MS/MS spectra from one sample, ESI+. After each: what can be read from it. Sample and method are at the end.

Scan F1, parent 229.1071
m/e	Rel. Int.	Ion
95.086	0.22	C7H11+
105.070	0.32	C8H9+
109.065	0.29	C7H9O+
123.081	0.48	C8H11O+
133.065	0.33	C9H9O+
137.060	0.27	C8H9O2+
141.091	0.26	C8H13O2+
151.075	1.00	C9H11O2+
165.091	0.55	C10H13O2+
169.086	0.48	C9H13O3+
179.070	0.48	C10H11O3+
183.102	0.26	C10H15O3+
197.081	0.41	C10H13O4+
211.097	0.53	C11H15O4+
ID: C11H17O5+; most likely C11H16O5 as [M+H]+. No structure assigned. tR 601 s.

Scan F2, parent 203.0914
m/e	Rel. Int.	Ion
73.065	0.06	C4H9O+
97.065	0.16	C6H9O+
111.044	0.30	C6H7O2+
115.075	0.05	C6H11O2+
117.055	0.08	C5H9O3+
125.060	1.00	C7H9O2+
135.044	0.14	C8H7O2+
143.070	0.15	C7H11O3+
153.055	0.68	C8H9O3+
157.086	0.10	C8H13O3+
161.096	0.14
167.070	0.05	C9H11O3+
171.065	0.17	C8H11O4+
185.081	0.05	C9H13O4+
ID: Ion formula C9H15O5+; adduct and structure open. tR 606 s.

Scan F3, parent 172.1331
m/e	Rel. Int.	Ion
69.070	0.03
94.073	0.05
97.065	0.03
98.068	0.05
108.089	0.05
109.101	1.00	C8H13+
112.084	0.05
126.099	0.03
127.112	0.47	C8H15O+
136.084	0.12
140.079	0.04
154.094	0.14
155.107	0.03
172.133	0.05	C9H18NO2+ precursor
ID: Ion formula C9H18NO2+; adduct and structure open. tR 606 s.

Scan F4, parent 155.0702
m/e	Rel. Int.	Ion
67.054	0.04	C5H7+
81.070	0.13	C6H9+
83.049	0.02
85.065	0.12	C5H9O+
93.070	0.02
95.049	0.04	C6H7O+
95.086	0.06
97.065	0.02
109.065	0.20	C7H9O+
109.101	0.09
127.075	1.00	C7H11O2+
137.060	0.02
137.096	0.05
155.070	0.09	C8H11O3+ precursor
ID: Ion formula C8H11O3+; adduct and structure open. tR 607 s.

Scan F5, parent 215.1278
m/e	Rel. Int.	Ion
95.049	0.28	C6H7O+
109.065	0.21	C7H9O+
109.101	0.34	C8H13+
123.080	0.32	C8H11O+
127.075	0.25	C7H11O2+
127.112	1.00	C8H15O+
137.060	0.54	C8H9O2+
139.075	0.36	C8H11O2+
155.070	0.92	C8H11O3+
165.055	0.29
169.086	0.26	C9H13O3+
183.065	0.27
197.081	0.22
215.127	0.50	C11H19O4+ precursor
ID: Ion formula C11H19O4+; adduct and structure open. tR 600 s.

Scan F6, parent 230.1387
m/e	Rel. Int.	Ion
95.049	0.13	C6H7O+
99.044	0.32	C5H7O2+
135.081	0.10	C9H11O+
138.055	0.10
149.096	0.26	C10H13O+
153.091	0.11	C9H13O2+
156.066	0.17	C7H10NO3+
166.050	0.13
170.081	0.39	C8H12NO3+
174.092	0.09
177.091	0.43	C11H13O2+
195.102	0.73	C11H15O3+
198.076	0.33
213.112	1.00	C11H17O4+
ID: Ion formula C11H20NO4+; adduct and structure open. tR 603 s.

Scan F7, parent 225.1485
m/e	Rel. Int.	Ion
71.049	0.12	C4H7O+
99.044	1.00	C5H7O2+
107.086	0.38	C8H11+
109.065	0.29	C7H9O+
121.101	0.16	C9H13+
123.081	0.38	C8H11O+
123.117	0.17	C9H15+
125.096	0.17	C8H13O+
147.117	0.10	C11H15+
149.096	0.25	C10H13O+
165.128	0.25	C11H17O+
167.107	0.74	C10H15O2+
183.138	0.79	C11H19O2+
225.149	0.62	C13H21O3+ precursor
ID: Ion formula C13H21O3+; adduct and structure open. tR 610 s.

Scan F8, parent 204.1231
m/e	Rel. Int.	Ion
81.070	0.01
85.065	0.02
95.049	0.36	C6H7O+
109.065	0.07	C7H9O+
113.023	0.01
126.063	0.03
127.075	1.00	C7H11O2+
136.062	0.01
137.060	0.04	C8H9O2+
154.058	0.02
155.034	0.01
155.070	0.90	C8H11O3+
169.086	0.52	C9H13O3+
187.097	0.10	C9H15O4+
ID: Ion formula C9H18NO4+; adduct and structure open. tR 605 s.

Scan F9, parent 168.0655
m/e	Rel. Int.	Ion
69.070	0.44	C5H9+
70.065	0.04
89.060	0.03
95.049	0.04	C6H7O+
97.065	0.06	C6H9O+
108.044	0.04	C6H6NO+
112.076	0.15	C6H10NO+
126.055	0.02
140.071	1.00	C7H10NO2+
141.055	0.03
150.055	0.04
150.091	0.07
151.097	0.04
168.066	0.46	C8H10NO3+ precursor
ID: Ion formula C8H10NO3+; adduct and structure open. tR 608 s.

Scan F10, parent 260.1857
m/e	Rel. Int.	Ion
99.044	0.38	C5H7O2+
107.086	0.21	C8H11+
109.101	0.16	C8H13+
123.080	0.54	C8H11O+
125.096	0.15	C8H13O+
146.045	0.20
149.096	0.25	C10H13O+
167.107	0.26	C10H15O2+
182.118	0.15	C10H16NO2+
183.138	0.23	C11H19O2+
185.081	0.24
214.144	0.17	C11H20NO3+
225.149	1.00	C13H21O3+
260.185	0.23	C13H26NO4+ precursor
ID: Ion formula C13H26NO4+; adduct and structure open. tR 602 s.

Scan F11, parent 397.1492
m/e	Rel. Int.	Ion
229.086	0.52	C14H13O3+
273.111	0.55	C16H17O4+
287.128	0.52	C17H19O4+
315.121	0.60
319.080	0.67
333.097	1.00	C17H17O7+
333.131	0.67
343.118	0.56	C19H19O6+
351.105	0.86
361.091	0.73
361.127	0.77
365.137	0.77
379.099	0.71
379.147	0.90
ID: C19H25O9+; most likely C19H24O9 as [M+H]+. No structure assigned. tR 600 s.

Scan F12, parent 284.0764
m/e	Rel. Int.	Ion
178.050	0.02
192.029	0.05	C9H6NO4+
217.012	0.02
220.024	0.20	C10H6NO5+
224.092	0.02
234.039	0.04
238.034	0.04	C10H8NO6+
238.108	0.02
252.050	1.00	C11H10NO6+
252.087	0.03
266.066	0.19	C12H12NO6+
266.102	0.06
270.061	0.03
284.077	0.64	C12H14NO7+ precursor
ID: Ion formula C12H14NO7+; adduct and structure open. tR 607 s.

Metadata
Listed for the study as a whole: Synechococcus, environmental samples
Acquired on: Q Exactive HF
Preparation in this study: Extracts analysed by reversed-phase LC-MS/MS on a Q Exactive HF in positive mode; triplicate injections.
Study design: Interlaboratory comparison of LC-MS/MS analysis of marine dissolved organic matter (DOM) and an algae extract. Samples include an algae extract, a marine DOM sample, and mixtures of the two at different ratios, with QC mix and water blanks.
Method: positive mode LC-MS/MS, Q Exactive HF
Study: DOM Interlab-LCMS 2021 - Lab24
